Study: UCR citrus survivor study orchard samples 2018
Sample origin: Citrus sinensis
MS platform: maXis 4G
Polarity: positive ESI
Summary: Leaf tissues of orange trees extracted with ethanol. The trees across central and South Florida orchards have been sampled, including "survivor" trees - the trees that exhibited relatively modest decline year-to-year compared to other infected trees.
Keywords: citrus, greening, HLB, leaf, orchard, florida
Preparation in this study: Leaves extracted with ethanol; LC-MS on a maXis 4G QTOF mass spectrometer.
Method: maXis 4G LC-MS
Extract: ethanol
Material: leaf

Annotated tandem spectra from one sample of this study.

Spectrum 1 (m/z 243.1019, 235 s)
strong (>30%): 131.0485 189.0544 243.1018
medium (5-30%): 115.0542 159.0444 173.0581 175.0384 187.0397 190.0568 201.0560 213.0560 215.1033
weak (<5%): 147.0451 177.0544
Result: The ion is C15H15O3+. Likely class: Coumarins and derivatives. Confidence 1.00.
Annotated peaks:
115.0542: C9H7+
131.0485: C9H7O+
159.0444: C10H7O2+
175.0384: C10H7O3+
177.0544: C10H9O3+
187.0397: C11H7O3+
189.0544: C11H9O3+
243.1018: precursor

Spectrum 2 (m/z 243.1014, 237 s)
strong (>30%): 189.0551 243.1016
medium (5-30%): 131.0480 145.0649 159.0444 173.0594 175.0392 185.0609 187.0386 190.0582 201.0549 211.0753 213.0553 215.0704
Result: The ion is C15H15O3+. Likely class: Coumarins and derivatives. Confidence 1.00.
Annotated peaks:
145.0649: C10H9O+
159.0444: C10H7O2+
173.0594: C11H9O2+
175.0392: C10H7O3+
187.0386: C11H7O3+
189.0551: C11H9O3+
201.0549: C12H9O3+
211.0753: C14H11O2+
213.0553: C13H9O3+
215.0704: C13H11O3+
243.1016: precursor

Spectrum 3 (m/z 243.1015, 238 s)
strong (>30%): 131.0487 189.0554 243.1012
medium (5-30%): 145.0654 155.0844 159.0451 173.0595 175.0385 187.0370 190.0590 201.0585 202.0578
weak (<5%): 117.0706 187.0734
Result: The ion is C15H15O3+. Likely class: Coumarins and derivatives. Confidence 1.00.
Annotated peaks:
117.0706: C9H9+
131.0487: C9H7O+
145.0654: C10H9O+
173.0595: C11H9O2+
175.0385: C10H7O3+
189.0554: C11H9O3+
243.1012: precursor

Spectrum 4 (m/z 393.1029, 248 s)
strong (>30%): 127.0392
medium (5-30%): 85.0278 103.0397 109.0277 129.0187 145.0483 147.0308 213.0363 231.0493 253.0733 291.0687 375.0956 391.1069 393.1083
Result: The ion is C15H21O12+. Confidence 0.93.
Annotated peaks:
85.0278: C4H5O2+
103.0397: C4H7O3+
109.0277: C6H5O2+
127.0392: C6H7O3+
129.0187: C5H5O4+
231.0493: C9H11O7+

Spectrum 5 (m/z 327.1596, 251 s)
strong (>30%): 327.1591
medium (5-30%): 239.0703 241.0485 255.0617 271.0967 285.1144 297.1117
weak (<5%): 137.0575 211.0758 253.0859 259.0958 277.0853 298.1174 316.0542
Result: Likely formula C20H22O4 ([M+H]+, ion C20H23O4+). Confidence 0.96.
Ranked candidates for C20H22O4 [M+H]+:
Dentatin, C=CC(C)(C)c1c2c(c(OC)c3ccc(=O)oc13)C=CC(C)(C)O2 (29%)
C=CC(C)(C)c1c(OC)c2c(c3ccc(=O)oc13)OC(C)(C)C=C2 (17%)
not listed (54%)
Annotated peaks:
211.0758: C14H11O2+
239.0703: C15H11O3+
253.0859: C16H13O3+
259.0958: C15H15O4+
271.0967: C16H15O4+
297.1117: C18H17O4+
327.1591: precursor

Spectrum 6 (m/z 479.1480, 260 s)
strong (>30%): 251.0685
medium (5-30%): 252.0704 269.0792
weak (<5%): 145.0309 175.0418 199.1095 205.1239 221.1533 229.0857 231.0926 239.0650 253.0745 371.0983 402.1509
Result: The ion is C28H24NaO6+. Likely class: Coumarins and derivatives. Confidence 0.99.
Annotated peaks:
251.0685: C14H12NaO3+
269.0792: C14H14NaO4+

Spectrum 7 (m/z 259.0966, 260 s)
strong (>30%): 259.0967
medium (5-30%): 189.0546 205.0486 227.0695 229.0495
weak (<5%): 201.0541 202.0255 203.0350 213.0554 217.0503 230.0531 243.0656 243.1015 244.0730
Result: The ion is C15H15O4+. Likely class: Coumarins and derivatives. Confidence 1.00.
Annotated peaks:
189.0546: C11H9O3+
201.0541: C12H9O3+
202.0255: C11H6O4+•
205.0486: C11H9O4+
213.0554: C13H9O3+
217.0503: C12H9O4+
227.0695: C14H11O3+
229.0495: C13H9O4+
243.0656: C14H11O4+
244.0730: C14H12O4+•
259.0967: precursor

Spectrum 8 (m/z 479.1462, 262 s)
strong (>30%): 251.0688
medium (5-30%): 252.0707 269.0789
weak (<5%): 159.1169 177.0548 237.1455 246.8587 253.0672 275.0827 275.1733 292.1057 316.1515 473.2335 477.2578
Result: The ion is C28H24NaO6+. Likely class: Coumarins and derivatives. Confidence 0.99.
Annotated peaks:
251.0688: C14H12NaO3+
269.0789: C14H14NaO4+

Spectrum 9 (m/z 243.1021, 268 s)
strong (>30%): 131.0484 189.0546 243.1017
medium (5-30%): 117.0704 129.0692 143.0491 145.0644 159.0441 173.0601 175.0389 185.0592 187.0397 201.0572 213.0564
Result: The ion is C15H15O3+. Likely class: Coumarins and derivatives. Confidence 1.00.
Annotated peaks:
117.0704: C9H9+
129.0692: C10H9+
131.0484: C9H7O+
143.0491: C10H7O+
145.0644: C10H9O+
159.0441: C10H7O2+
173.0601: C11H9O2+
175.0389: C10H7O3+
185.0592: C12H9O2+
187.0397: C11H7O3+
189.0546: C11H9O3+
243.1017: precursor

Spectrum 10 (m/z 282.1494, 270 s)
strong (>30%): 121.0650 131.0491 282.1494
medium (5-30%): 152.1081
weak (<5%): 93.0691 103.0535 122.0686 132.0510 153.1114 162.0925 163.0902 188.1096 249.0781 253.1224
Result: The ion is C18H20NO2+. Likely class: Cinnamic acids and derivatives. Confidence 1.00.
Annotated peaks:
121.0650: C8H9O+
131.0491: C9H7O+
282.1494: precursor

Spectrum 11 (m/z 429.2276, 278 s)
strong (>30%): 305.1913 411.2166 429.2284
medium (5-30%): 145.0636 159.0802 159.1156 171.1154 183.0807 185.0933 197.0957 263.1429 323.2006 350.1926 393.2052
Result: The ion is C25H33O6+. Confidence 0.94.
Annotated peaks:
159.0802: C11H11O+
183.0807: C13H11O+
197.0957: C14H13O+
263.1429: C19H19O+
323.2006: C22H27O2+
393.2052: C25H29O4+
411.2166: C25H31O5+
429.2284: precursor

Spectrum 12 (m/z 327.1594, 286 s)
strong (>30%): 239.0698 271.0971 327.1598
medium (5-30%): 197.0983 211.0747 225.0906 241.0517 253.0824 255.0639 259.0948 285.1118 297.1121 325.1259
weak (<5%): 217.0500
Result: Likely formula C20H22O4 ([M+H]+, ion C20H23O4+). Confidence 0.96.
Ranked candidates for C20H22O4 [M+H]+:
Dentatin, C=CC(C)(C)c1c2c(c(OC)c3ccc(=O)oc13)C=CC(C)(C)O2 (29%)
C=CC(C)(C)c1c(OC)c2c(c3ccc(=O)oc13)OC(C)(C)C=C2 (17%)
not listed (54%)
Annotated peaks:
211.0747: C14H11O2+
217.0500: C12H9O4+
225.0906: C15H13O2+
239.0698: C15H11O3+
271.0971: C16H15O4+
285.1118: C17H17O4+
297.1121: C18H17O4+
327.1598: precursor

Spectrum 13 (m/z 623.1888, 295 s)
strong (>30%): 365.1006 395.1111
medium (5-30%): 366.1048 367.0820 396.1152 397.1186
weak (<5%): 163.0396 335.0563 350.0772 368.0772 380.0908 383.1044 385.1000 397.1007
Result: Unassigned.

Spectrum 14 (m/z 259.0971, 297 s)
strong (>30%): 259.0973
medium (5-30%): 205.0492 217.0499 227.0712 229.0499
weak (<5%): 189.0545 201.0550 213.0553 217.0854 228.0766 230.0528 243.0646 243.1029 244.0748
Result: Likely formula C15H14O4 ([M+H]+, ion C15H15O4+). Likely class: Coumarins and derivatives. Confidence 0.91.
Ranked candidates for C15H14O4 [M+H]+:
Xanthoxyletin, COc1c2c(cc3oc(=O)ccc13)OC(C)(C)C=C2 (24%)
5-Methoxyseselin, COc1cc2c(c3oc(=O)ccc13)C=CC(C)(C)O2 (7%)
not listed (69%)
Annotated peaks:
189.0545: C11H9O3+
201.0550: C12H9O3+
205.0492: C11H9O4+
213.0553: C13H9O3+
217.0499: C12H9O4+
217.0854: C13H13O3+
227.0712: C14H11O3+
229.0499: C13H9O4+
243.0646: C14H11O4+
259.0973: precursor

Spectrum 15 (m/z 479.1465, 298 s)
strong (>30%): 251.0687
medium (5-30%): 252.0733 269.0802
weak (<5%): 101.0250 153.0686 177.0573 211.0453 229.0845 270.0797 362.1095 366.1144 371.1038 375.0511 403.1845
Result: The ion is C28H24NaO6+. Likely class: Coumarins and derivatives. Confidence 0.99.
Annotated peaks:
229.0845: C12H14NaO3+
251.0687: C14H12NaO3+
269.0802: C16H13O4+

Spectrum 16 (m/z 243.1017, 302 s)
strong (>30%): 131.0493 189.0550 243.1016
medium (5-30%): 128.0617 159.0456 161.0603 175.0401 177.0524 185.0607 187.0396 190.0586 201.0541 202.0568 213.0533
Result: The ion is C15H15O3+. Likely class: Coumarins and derivatives. Confidence 1.00.
Annotated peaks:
131.0493: C9H7O+
161.0603: C10H9O2+
187.0396: C11H7O3+
189.0550: C11H9O3+
201.0541: C12H9O3+
243.1016: precursor

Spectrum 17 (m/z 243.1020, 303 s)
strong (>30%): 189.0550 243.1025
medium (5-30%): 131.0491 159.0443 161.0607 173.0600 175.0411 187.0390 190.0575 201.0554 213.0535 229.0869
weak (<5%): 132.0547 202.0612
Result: The ion is C15H15O3+. Confidence 1.00.
Annotated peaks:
131.0491: C9H7O+
159.0443: C10H7O2+
161.0607: C10H9O2+
173.0600: C11H9O2+
187.0390: C11H7O3+
189.0550: C11H9O3+
201.0554: C12H9O3+
229.0869: C14H13O3+
243.1025: precursor

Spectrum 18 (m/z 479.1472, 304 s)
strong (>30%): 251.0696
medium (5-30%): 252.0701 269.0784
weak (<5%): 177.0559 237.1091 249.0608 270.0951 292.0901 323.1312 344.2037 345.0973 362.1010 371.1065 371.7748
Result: The ion is C28H24NaO6+. Likely class: Coumarins and derivatives. Confidence 0.99.
Annotated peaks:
251.0696: C16H11O3+
269.0784: C14H14NaO4+

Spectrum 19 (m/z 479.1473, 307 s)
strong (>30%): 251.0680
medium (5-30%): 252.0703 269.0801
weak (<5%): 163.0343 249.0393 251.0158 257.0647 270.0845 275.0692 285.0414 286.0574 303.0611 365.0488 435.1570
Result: The ion is C28H24NaO6+. Likely class: Coumarins and derivatives. Confidence 0.99.
Annotated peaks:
251.0680: C14H12NaO3+
269.0801: C16H13O4+

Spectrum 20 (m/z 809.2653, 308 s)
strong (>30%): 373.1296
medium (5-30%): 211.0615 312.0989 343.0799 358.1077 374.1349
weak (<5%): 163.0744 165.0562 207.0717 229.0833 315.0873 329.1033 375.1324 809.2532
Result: No confident match or formula.
